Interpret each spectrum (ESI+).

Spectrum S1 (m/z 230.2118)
85.101 2, 184.206 2, 202.217 52 [C12H28NO+ (loss of CO)], 203.220 4, 212.202 18 [C13H26NO+ (loss of H2O)], 230.211 100 [precursor].
Annotation?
The ion is C13H28NO2+. Retention 234 s.

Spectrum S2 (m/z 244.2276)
87.043 6 [C4H7O2+ (loss of C10H23N)], 184.204 11, 198.222 4 [C13H28N+ (loss of CH2O2)], 202.217 85 [C12H28NO+ (loss of C2H2O)], 203.218 5, 226.218 14 [C14H28NO+ (loss of H2O)], 244.227 100 [precursor].
What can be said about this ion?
Ion C14H30NO2+, likely [M+H]+ of C14H29NO2; structure open. Retention 241 s.
Candidates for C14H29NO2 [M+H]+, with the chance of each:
CCCCCCCCCCN(CCO)C(C)=O (in silico) 21%
not listed 79%

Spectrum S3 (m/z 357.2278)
79.054 18 [C6H7+], 81.071 27 [C6H9+], 83.085 9 [C6H11+], 85.066 16 [C5H9O+], 93.070 24 [C7H9+], 95.086 38 [C7H11+], 97.101 10 [C7H13+], 107.087 32, 121.101 54 [C9H13+], 123.119 8, 135.116 24, 177.164 100 [C13H21+ (loss of C6H12O6)], 178.164 8, 237.184 15 [C15H25O2+ (loss of C4H8O4)].
Best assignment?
Ion C19H33O6+, likely [M+H]+ of C19H32O6; structure open. Retention 255 s.

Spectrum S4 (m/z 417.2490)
79.055 14 [C6H7+], 81.069 15, 93.072 16, 95.086 38 [C7H11+], 107.087 22 [C8H11+], 109.103 10, 119.085 10 [C9H11+], 121.101 36 [C9H13+], 135.117 15 [C10H15+], 177.163 100 [C13H21+], 178.166 12, 237.185 22 [C15H25O2+ (loss of C6H12O6)], 297.207 26 [C17H29O4+ (loss of C4H8O4)], 357.229 11 [C19H33O6+ (loss of C2H4O2)].
Which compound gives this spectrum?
Ion C21H37O8+, likely [M+H]+ of C21H36O8; structure open. Retention 256 s.

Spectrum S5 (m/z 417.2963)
81.070 11 [C6H9+], 97.102 8 [C7H13+], 106.050 81 [C3H8NO3+], 116.035 14 [C4H6NO3+], 145.061 74 [C5H9N2O3+], 163.071 38 [C5H11N2O4+], 237.222 28 [C16H29O+ (loss of C5H12N2O5)], 266.248 25 [C17H32NO+ (loss of C4H9NO5)], 284.261 24 [C17H34NO2+ (loss of C4H7NO4)], 294.243 13 [C18H32NO2+ (loss of C3H9NO4)], 312.253 100 [C18H34NO3+ (loss of C3H7NO3)], 313.256 12, 381.271 25, 399.286 44 [C21H39N2O5+ (loss of H2O)].
Identity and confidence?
Ion C21H41N2O6+, likely [M+H]+ of C21H40N2O6; structure open. Likely class: Carboxylic acids and derivatives. Retention 263 s.
Candidates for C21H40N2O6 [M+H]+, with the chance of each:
CCCCCCCCCCCCCC(O)CC(=O)NCC(=O)NC(CO)C(=O)O (in silico) 15%
CC(C)CCCCCCCCCCC(O)CC(=O)NCC(=O)NC(CO)C(=O)O (in silico) 6%
not listed 79%

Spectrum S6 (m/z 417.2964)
81.071 14, 106.050 80 [C3H8NO3+], 116.035 9 [C4H6NO3+], 145.061 77 [C5H9N2O3+], 163.071 31 [C5H11N2O4+], 237.220 33 [C16H29O+ (loss of C5H12N2O5)], 266.248 19 [C17H32NO+ (loss of C4H9NO5)], 284.260 14 [C17H34NO2+ (loss of C4H7NO4)], 294.241 13, 312.253 100 [C18H34NO3+ (loss of C3H7NO3)], 313.258 11, 381.276 13 [C21H37N2O4+ (loss of 2 H2O)], 399.285 50 [C21H39N2O5+ (loss of H2O)], 400.289 13.
Which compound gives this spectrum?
Ion C21H41N2O6+, likely [M+H]+ of C21H40N2O6; structure open. Likely class: Carboxylic acids and derivatives. Retention 264 s.
Candidates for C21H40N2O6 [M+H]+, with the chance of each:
CCCCCCCCCCCCCC(O)CC(=O)NCC(=O)NC(CO)C(=O)O (in silico) 15%
CC(C)CCCCCCCCCCC(O)CC(=O)NCC(=O)NC(CO)C(=O)O (in silico) 6%
not listed 79%

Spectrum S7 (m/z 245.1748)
82.015 2, 87.044 24 [C4H7O2+ (loss of C9H18O2)], 105.054 2, 115.039 100 [C5H7O3+ (loss of C8H18O)], 116.043 6, 133.050 5 [C5H9O4+ (loss of C8H16)], 171.103 6 [C9H15O3+ (loss of C4H10O)], 184.174 11, 190.118 3, 202.082 3.
What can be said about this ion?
Ion C13H25O4+, likely [M+H]+ of C13H24O4; structure open. Likely class: Fatty Acyls. Retention 275 s.
Candidates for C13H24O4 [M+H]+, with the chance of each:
dibutyl pentanedioate, CCCCOC(=O)CCCC(=O)OCCCC 11%
bis(2-methylpropyl) pentanedioate, CC(C)COC(=O)CCCC(=O)OCC(C)C 9%
dibutyl 2-methylbutanedioate, CCCCOC(=O)CC(C)C(=O)OCCCC 6%
not listed 74%

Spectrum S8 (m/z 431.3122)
106.051 93 [C3H8NO3+], 116.034 23 [C4H6NO3+], 145.061 100 [C5H9N2O3+], 163.071 37 [C5H11N2O4+], 251.235 14, 280.264 23 [C18H34NO+ (loss of C4H9NO5)], 298.274 38 [C18H36NO2+ (loss of C4H7NO4)], 299.274 10, 326.268 92 [C19H36NO3+ (loss of C3H7NO3)], 327.273 24, 395.290 29 [C22H39N2O4+ (loss of 2 H2O)], 413.300 58 [C22H41N2O5+ (loss of H2O)], 414.309 14, 429.258 10.
What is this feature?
Ion C22H43N2O6+, likely [M+H]+ of C22H42N2O6; structure open. Likely class: Carboxylic acids and derivatives. Retention 275 s.
Candidates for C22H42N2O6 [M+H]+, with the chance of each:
N-3-hydroxy-13-methyl-hexadecanoyl glycyl-serine, CC(C)CCCCCCCCCCCC(O)CC(=O)NCC(=O)NC(CO)C(=O)O 46%
CCCCCCCCCCCCCCC(O)CC(=O)NCC(=O)NC(CO)C(=O)O (in silico) 4%
not listed 50%

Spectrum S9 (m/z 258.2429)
90.056 1, 100.077 1, 212.238 1, 230.248 25 [C14H32NO+ (loss of CO)], 231.250 3, 240.232 12 [C15H30NO+ (loss of H2O)], 241.238 2, 258.243 100 [precursor].
What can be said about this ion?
Ion C15H32NO2+, likely [M+H]+ of C15H31NO2; structure open. Retention 276 s.

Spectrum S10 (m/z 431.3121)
106.050 54 [C3H8NO3+], 116.035 13 [C4H6NO3+], 145.061 65 [C5H9N2O3+], 163.072 45 [C5H11N2O4+], 251.237 15 [C17H31O+ (loss of C5H12N2O5)], 280.263 21 [C18H34NO+ (loss of C4H9NO5)], 298.275 33 [C18H36NO2+ (loss of C4H7NO4)], 299.273 7, 308.259 12 [C19H34NO2+ (loss of C3H9NO4)], 326.268 100 [C19H36NO3+ (loss of C3H7NO3)], 327.273 24, 395.293 10 [C22H39N2O4+ (loss of 2 H2O)], 413.301 54 [C22H41N2O5+ (loss of H2O)], 414.304 10.
Identity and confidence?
Ion C22H43N2O6+, likely [M+H]+ of C22H42N2O6; structure open. Likely class: Carboxylic acids and derivatives. Retention 277 s.
Candidates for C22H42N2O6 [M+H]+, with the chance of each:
N-3-hydroxy-13-methyl-hexadecanoyl glycyl-serine, CC(C)CCCCCCCCCCCC(O)CC(=O)NCC(=O)NC(CO)C(=O)O 46%
CCCCCCCCCCCCCCC(O)CC(=O)NCC(=O)NC(CO)C(=O)O (in silico) 4%
not listed 50%

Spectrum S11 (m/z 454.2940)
109.102 7 [C8H13+], 210.133 6, 216.066 6, 239.236 5 [C16H31O+], 266.152 10 [C11H25NO4P+ (loss of C10H20O3)], 282.278 16 [C18H36NO+ (loss of C3H9O6P)], 313.274 100 [C19H37O3+ (loss of C2H8NO4P)], 314.277 17, 366.256 6, 393.240 11 [C19H38O6P+ (loss of C2H7NO)], 435.286 5, 436.287 5, 451.263 6, 454.295 49 [precursor].
Annotation?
Level 3: LPE 16:0 | C21H44NO7P | [M+H]+. Retention 277 s.

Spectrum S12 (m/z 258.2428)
90.056 1, 212.239 2, 230.248 33 [C14H32NO+ (loss of CO)], 231.249 3, 240.231 13 [C15H30NO+ (loss of H2O)], 241.237 1, 258.243 100 [precursor].
What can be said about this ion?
Ion C15H32NO2+, likely [M+H]+ of C15H31NO2; structure open. Retention 278 s.

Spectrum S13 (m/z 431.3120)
97.104 10, 106.050 75 [C3H8NO3+], 116.035 27 [C4H6NO3+], 145.061 82 [C5H9N2O3+], 163.072 44 [C5H11N2O4+], 251.236 27 [C17H31O+ (loss of C5H12N2O5)], 280.265 33 [C18H34NO+ (loss of C4H9NO5)], 298.275 43 [C18H36NO2+ (loss of C4H7NO4)], 308.257 16 [C19H34NO2+ (loss of C3H9NO4)], 326.269 100 [C19H36NO3+ (loss of C3H7NO3)], 327.274 18, 395.292 27 [C22H39N2O4+ (loss of 2 H2O)], 413.303 60 [C22H41N2O5+ (loss of H2O)], 414.307 9.
Annotation?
Ion C22H43N2O6+, likely [M+H]+ of C22H42N2O6; structure open. Likely class: Carboxylic acids and derivatives. Retention 278 s.
Candidates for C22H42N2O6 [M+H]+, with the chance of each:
N-3-hydroxy-13-methyl-hexadecanoyl glycyl-serine, CC(C)CCCCCCCCCCCC(O)CC(=O)NCC(=O)NC(CO)C(=O)O 46%
CCCCCCCCCCCCCCC(O)CC(=O)NCC(=O)NC(CO)C(=O)O (in silico) 4%
not listed 50%

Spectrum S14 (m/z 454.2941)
96.088 5, 109.103 5, 128.030 8, 216.064 9 [C5H15NO6P+], 266.155 8, 282.276 10, 313.273 100 [C19H37O3+ (loss of C2H8NO4P)], 314.278 13, 366.262 11, 393.245 11, 436.284 8 [C21H43NO6P+ (loss of H2O)], 451.260 8, 452.275 6, 454.297 87 [precursor].
Annotation?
Fragments are those of a lysophosphatidylethanolamine. Mass fits LPE 16:0, C21H44NO7P, as [M+H]+. The spectrum gives chain length, not branching or attachment site. Retention 279 s.

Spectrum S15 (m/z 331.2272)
76.040 17, 105.070 7 [C8H9+], 107.087 7, 123.043 7, 133.102 6 [C10H13+ (loss of C11H18O3)], 193.123 16 [C12H17O2+ (loss of C9H14O)], 201.088 11, 231.138 5 [C15H19O2+ (loss of C6H12O)], 257.154 6 [C17H21O2+ (loss of C4H10O)], 271.170 5 [C18H23O2+ (loss of C3H8O)], 312.254 6, 313.217 100 [C21H29O2+ (loss of H2O)], 314.219 22, 331.226 26 [precursor].
What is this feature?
The ion is C21H31O3+. Retention 285 s.

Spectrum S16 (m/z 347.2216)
121.101 25 [C9H13+], 123.041 12, 136.058 8, 167.106 16, 182.128 8, 193.122 80 [C12H17O2+ (loss of C9H14O2)], 207.102 27 [C12H15O3+ (loss of C9H16O)], 217.131 8, 245.153 19 [C16H21O2+ (loss of C5H10O2)], 299.198 16, 302.212 10, 327.197 9, 345.208 17, 347.222 100 [precursor].
What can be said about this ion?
The ion is C21H31O4+. Retention 286 s.
Candidates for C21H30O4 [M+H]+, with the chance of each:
CCCCCc1cc(O)c2c(c1)OC(C)(C)C1CCC(OCO)=CC21 13%
8,11-Dihydroxytetrahydrocannabinol, CCCCCc1cc(O)c2c(c1)OC(C)(C)C1CC(O)C(CO)=CC21 10%
CCCCCc1cc(O)c2c(c1)OC(C)(C)C1CCC(C(=O)O)CC21 (in silico) 3%
not listed 74%

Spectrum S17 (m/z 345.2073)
105.035 25, 119.086 10 [C9H11+], 123.043 14 [C7H7O2+], 163.075 37 [C10H11O2+ (loss of C11H18O2)], 193.122 30 [C12H17O2+ (loss of C9H12O2)], 217.125 6, 231.138 10 [C15H19O2+ (loss of C6H10O2)], 243.138 7 [C16H19O2+ (loss of C5H10O2)], 257.151 6, 299.199 24 [C20H27O2+ (loss of CH2O2)], 300.207 7 [C20H28O2+•], 327.195 64 [C21H27O3+ (loss of H2O)], 328.200 25, 345.207 100 [precursor].
Annotation?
The ion is C21H29O4+. Retention 288 s.

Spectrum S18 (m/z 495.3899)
85.101 16 [C6H13+], 89.061 100 [C4H9O2+], 99.118 7 [C7H15+], 107.070 6, 113.134 6, 127.146 7, 133.086 54 [C6H13O3+], 169.196 16 [C12H25+], 177.113 24 [C8H17O4+], 213.223 10, 239.146 6, 257.252 8, 327.201 19 [C14H31O8+ (loss of C12H24)], 435.272 9.
Which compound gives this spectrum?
Level 3: related to the [M+H]+ ion of Laureth-5, CCCCCCCCCCCCOCCOCCOCCOCCOCCO, with +C4H8O2 (+88.0524 Da). That gives C26H54O8 ([M+H]+). The scaffold is a hypothesis. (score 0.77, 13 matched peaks). Retention 313 s.

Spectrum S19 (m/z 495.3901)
85.102 21 [C6H13+], 89.060 100 [C4H9O2+], 99.118 7 [C7H15+], 107.071 7, 113.133 7 [C8H17+], 133.086 86 [C6H13O3+], 169.195 19 [C12H25+], 177.112 35 [C8H17O4+], 239.151 13 [C10H23O6+], 257.250 6, 283.174 6 [C12H27O7+], 327.201 20 [C14H31O8+ (loss of C12H24)], 435.276 12, 493.307 10.
Which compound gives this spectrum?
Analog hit: Laureth-5 | CCCCCCCCCCCCOCCOCCOCCOCCOCCO | [M+H]+ | delta +88.0524 | +C4H8O2. So [M+H]+ of C26H54O8. The formula is firmer than the structure. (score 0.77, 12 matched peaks). Retention 314 s.

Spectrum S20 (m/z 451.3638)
85.102 16 [C6H13+], 89.061 100, 99.115 8, 107.071 6 [C4H11O3+], 111.119 5, 133.086 61, 151.099 5, 169.196 6 [C12H25+], 177.112 14, 213.222 5 [C14H29O+], 239.149 4, 257.247 9 [C16H33O2+ (loss of C8H18O5)], 283.175 20 [C12H27O7+ (loss of C12H24)], 451.365 7 [precursor].
Which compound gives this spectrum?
The ion is C24H51O7+. Retention 315 s.

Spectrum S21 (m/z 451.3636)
81.068 6, 85.102 21 [C6H13+], 89.061 100, 99.118 14 [C7H15+], 113.132 9 [C8H17+], 133.086 88, 169.197 8, 177.114 20, 182.096 5, 195.125 10, 213.218 9, 257.249 7 [C16H33O2+ (loss of C8H18O5)], 283.175 31 [C12H27O7+ (loss of C12H24)], 451.365 13 [precursor].
Annotation?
The ion is C24H51O7+. Retention 316 s.

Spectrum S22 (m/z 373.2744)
93.072 18, 105.069 18 [C8H9+], 129.053 18, 133.101 18 [C10H13+], 145.101 16 [C11H13+], 159.115 19, 161.133 17 [C12H17+], 201.163 25 [C15H21+ (loss of C9H16O3)], 213.166 24, 215.179 20 [C16H23+ (loss of C8H14O3)], 309.259 67 [C23H33+ (loss of CH2O2 + H2O)], 337.260 29, 355.265 100 [C24H35O2+ (loss of H2O)], 356.265 38.
Annotation?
The ion is C24H37O3+. Likely class: Steroids and steroid derivatives. Retention 322 s.
Candidates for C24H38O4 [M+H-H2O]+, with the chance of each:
12-Ketolithocholic acid, CC(CCC(=O)O)C1CCC2C3CCC4CC(O)CCC4(C)C3CC(=O)C12C 37%
not listed 63%

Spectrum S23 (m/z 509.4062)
85.102 18 [C6H13+], 89.061 100, 90.064 5, 107.071 6 [C4H11O3+], 113.134 9, 133.086 84, 134.089 6, 177.111 28, 183.210 9 [C13H27+], 221.145 5, 227.241 5, 271.261 11, 327.199 15, 507.294 8.
What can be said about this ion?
Ion C27H57O8+, likely [M+H]+ of C27H56O8; structure open. Retention 335 s.
Candidates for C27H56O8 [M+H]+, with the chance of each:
CCCCCCCCCCCCCOCCOCCOCCOCCOCCOCCOCCO 13%
CC(C)CCCCCCCCCCOCCOCCOCCOCCOCCOCCOCCO 9%
not listed 78%

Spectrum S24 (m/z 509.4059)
85.102 20 [C6H13+], 89.060 100, 107.070 5 [C4H11O3+], 113.133 9 [C8H17+], 127.148 7 [C9H19+], 133.087 59, 177.114 24, 183.209 13, 255.234 9 [C16H31O2+], 271.262 5 [C17H35O2+], 283.176 5 [C12H27O7+], 327.201 9 [C14H31O8+ (loss of C13H26)], 507.291 6, 509.402 6 [precursor].
Best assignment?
Ion C27H57O8+, likely [M+H]+ of C27H56O8; structure open. Retention 336 s.
Candidates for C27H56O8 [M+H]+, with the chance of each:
CCCCCCCCCCCCCOCCOCCOCCOCCOCCOCCOCCO 13%
CC(C)CCCCCCCCCCOCCOCCOCCOCCOCCOCCOCCO 9%
not listed 78%

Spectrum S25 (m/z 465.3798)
85.102 19 [C6H13+], 89.060 100, 99.117 10 [C7H15+], 107.070 7 [C4H11O3+], 113.132 7 [C8H17+], 117.093 7, 127.149 8 [C9H19+], 133.086 68, 177.111 27, 183.209 6, 227.236 7, 271.261 8, 283.174 15 [C12H27O7+ (loss of C13H26)], 284.178 6.
What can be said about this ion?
Ion C25H53O7+, likely [M+H]+ of C25H52O7; structure open. Retention 337 s.
Candidates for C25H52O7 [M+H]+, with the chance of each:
CCCCCCCCCCCCCOCCOCCOCCOCCOCCOCCO 30%
CC(C)CCCCCCCCCCOCCOCCOCCOCCOCCOCCO 5%
not listed 65%

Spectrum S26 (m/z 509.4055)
85.102 21 [C6H13+], 89.061 100, 99.118 14 [C7H15+], 113.132 14 [C8H17+], 117.092 10 [C6H13O2+], 133.086 94, 177.113 39, 183.212 22 [C13H27+], 227.236 10, 255.232 53 [C16H31O2+], 256.236 17, 327.201 26 [C14H31O8+ (loss of C13H26)], 507.300 14, 509.402 10 [precursor].
What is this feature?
Ion C27H57O8+, likely [M+H]+ of C27H56O8; structure open. Retention 337 s.
Candidates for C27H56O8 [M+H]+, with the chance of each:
CCCCCCCCCCCCCOCCOCCOCCOCCOCCOCCOCCO 20%
CC(C)CCCCCCCCCCOCCOCCOCCOCCOCCOCCOCCO 5%
not listed 75%

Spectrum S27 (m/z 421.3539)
85.102 13 [C6H13+], 89.060 100, 90.062 5, 97.102 5 [C7H13+], 107.069 5, 113.133 8 [C8H17+], 133.086 61, 141.164 4 [C10H21+], 151.097 12 [C6H15O4+], 177.109 15, 183.208 9, 239.150 29 [C10H23O6+ (loss of C13H26)], 271.266 6, 421.350 12 [precursor].
Annotation?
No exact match. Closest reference: Laureth-5, CCCCCCCCCCCCOCCOCCOCCOCCOCCO ([M+H]+ 407.3367), shifted by +14.0157 (+CH2). Likely C23H48O6, observed as [M+H]+. Likely change: one more CH2 (methylated form or homolog). Treat the relationship as a lead only. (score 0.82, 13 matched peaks). Retention 340 s.

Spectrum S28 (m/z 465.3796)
85.103 8, 89.061 100, 95.088 6, 99.117 14 [C7H15+], 107.071 8 [C4H11O3+], 133.085 62, 165.093 12, 177.111 17, 183.211 14 [C13H27+], 195.121 8, 239.150 12 [C10H23O6+], 255.233 88 [C16H31O2+], 256.235 9, 283.177 16 [C12H27O7+ (loss of C13H26)].
What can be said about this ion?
Ion C25H53O7+, likely [M+H]+ of C25H52O7; structure open. Retention 340 s.
Candidates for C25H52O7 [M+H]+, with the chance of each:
CCCCCCCCCCCCCOCCOCCOCCOCCOCCOCCO 26%
CC(C)CCCCCCCCCCOCCOCCOCCOCCOCCOCCO 4%
not listed 70%

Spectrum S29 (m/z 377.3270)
85.101 7 [C6H13+], 89.060 100, 107.072 24, 113.131 6, 133.085 52, 134.085 6, 151.097 12 [C6H15O4+], 177.114 18, 183.209 7, 195.123 54 [C8H19O5+ (loss of C13H26)], 196.127 7, 227.245 5, 255.235 9, 377.325 13 [precursor].
What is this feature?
Ion C21H45O5+, likely [M+H]+ of C21H44O5; structure open. Retention 342 s.
Candidates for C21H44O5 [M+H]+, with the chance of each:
2-[2-[2-(2-tridecoxyethoxy)ethoxy]ethoxy]ethanol, CCCCCCCCCCCCCOCCOCCOCCOCCO 43%
2-[2-[2-[2-(11-methyldodecoxy)ethoxy]ethoxy]ethoxy]ethanol, CC(C)CCCCCCCCCCOCCOCCOCCOCCO 5%
not listed 52%

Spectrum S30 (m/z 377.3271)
85.103 21, 89.060 100, 97.101 8 [C7H13+], 99.117 13 [C7H15+], 107.070 15 [C4H11O3+], 111.117 8 [C8H15+], 133.087 64, 134.091 8, 151.096 9 [C6H15O4+], 177.112 19, 195.123 52 [C8H19O5+ (loss of C13H26)], 255.232 7, 271.262 6 [C17H35O2+ (loss of C4H10O3)], 377.326 28 [precursor].
What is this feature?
Ion C21H45O5+, likely [M+H]+ of C21H44O5; structure open. Likely class: Organooxygen compounds. Retention 343 s.
Candidates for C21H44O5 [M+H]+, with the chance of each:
2-[2-[2-(2-tridecoxyethoxy)ethoxy]ethoxy]ethanol, CCCCCCCCCCCCCOCCOCCOCCOCCO 43%
2-[2-[2-[2-(11-methyldodecoxy)ethoxy]ethoxy]ethoxy]ethanol, CC(C)CCCCCCCCCCOCCOCCOCCOCCO 5%
not listed 52%

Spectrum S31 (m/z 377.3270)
85.102 20 [C6H13+], 89.060 100, 90.064 4, 99.120 4, 107.070 4 [C4H11O3+], 113.130 9, 127.148 7 [C9H19+], 133.086 32, 151.101 10, 183.210 4 [C13H27+ (loss of C8H18O5)], 195.122 42 [C8H19O5+ (loss of C13H26)], 196.125 8, 255.231 10, 377.326 18 [precursor].
Which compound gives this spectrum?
Ion C21H45O5+, likely [M+H]+ of C21H44O5; structure open. Retention 344 s.
Candidates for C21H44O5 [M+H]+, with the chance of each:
2-[2-[2-(2-tridecoxyethoxy)ethoxy]ethoxy]ethanol, CCCCCCCCCCCCCOCCOCCOCCOCCO 43%
2-[2-[2-[2-(11-methyldodecoxy)ethoxy]ethoxy]ethoxy]ethanol, CC(C)CCCCCCCCCCOCCOCCOCCOCCO 5%
not listed 52%

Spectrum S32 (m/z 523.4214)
85.101 15 [C6H13+], 87.045 5 [C4H7O2+], 89.060 100, 99.116 8 [C7H15+], 107.070 6 [C4H11O3+], 113.134 5, 127.148 7 [C9H19+], 133.086 69, 177.112 25, 197.226 7 [C14H29+], 221.141 6, 285.279 7 [C18H37O2+], 327.203 14 [C14H31O8+ (loss of C14H28)], 521.341 5.
Identity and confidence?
Ion C28H59O8+, likely [M+H]+ of C28H58O8; structure open. Retention 357 s.
Candidates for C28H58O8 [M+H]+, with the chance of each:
CCCCCCCCCCCCCCOCCOCCOCCOCCOCCOCCOCCO 45%
not listed 55%

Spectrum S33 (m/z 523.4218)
85.103 12, 89.060 100, 90.063 8, 127.148 8 [C9H19+], 133.086 75, 177.112 26, 197.227 8 [C14H29+], 221.140 7, 239.151 6, 269.248 6 [C17H33O2+], 283.265 6 [C18H35O2+], 327.204 13, 521.342 8, 523.419 7 [precursor].
Annotation?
Ion C28H59O8+, likely [M+H]+ of C28H58O8; structure open. Retention 359 s.
Candidates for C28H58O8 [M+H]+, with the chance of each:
CCCCCCCCCCCCCCOCCOCCOCCOCCOCCOCCOCCO 45%
not listed 55%

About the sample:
Species: Homo sapiens
Instrument: maXis
Study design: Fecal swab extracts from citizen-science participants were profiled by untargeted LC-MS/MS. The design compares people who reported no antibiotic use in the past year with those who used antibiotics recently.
Extract: 90% ethanol
Material: feces (swab extract)
Method: RP C18 LC-MS/MS positive, maXis qTOF
Data set: AMG 500 antibiotics 09222016
Repository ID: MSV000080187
